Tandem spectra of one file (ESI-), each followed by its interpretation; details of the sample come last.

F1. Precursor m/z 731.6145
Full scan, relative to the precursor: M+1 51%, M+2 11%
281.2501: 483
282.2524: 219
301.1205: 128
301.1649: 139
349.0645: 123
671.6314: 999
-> Not annotated. Elutes at 1071 s. Energy setting: 30.

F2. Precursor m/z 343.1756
59.0138: 999 C2H3O2-
87.0089: 650 C3H3O3-
197.9196: 493
213.9575: 523
299.1223: 555
-> The ion is C17H27O7-. Elutes at 1071 s. Energy setting: 30.

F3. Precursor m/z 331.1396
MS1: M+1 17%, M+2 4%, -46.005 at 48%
58.0265: 110
59.0138: 999 C2H3O2-
87.0088: 170 C3H3O3-
181.1835: 98
191.7912: 80
227.0187: 85
271.1179: 117 C13H19O6-
-> The ion is C15H23O8-. Elutes at 1071 s. Energy setting: 30.

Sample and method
Organism: Caenorhabditis elegans
Acquired on: Thermo Orbitrap ID-X Tribrid
Study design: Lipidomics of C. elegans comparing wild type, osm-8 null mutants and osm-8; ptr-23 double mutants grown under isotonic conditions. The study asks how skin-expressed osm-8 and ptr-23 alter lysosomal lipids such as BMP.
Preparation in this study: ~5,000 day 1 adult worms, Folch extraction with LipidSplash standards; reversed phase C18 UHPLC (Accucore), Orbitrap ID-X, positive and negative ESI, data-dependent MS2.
Genotype: osm-8(dr170) mutant
Method: negative mode lipidomics, C18
Time: day 1 adult
Medium: NGM plates with OP50, 51 mM NaCl
Material: whole worms (day 1 adults)
Study: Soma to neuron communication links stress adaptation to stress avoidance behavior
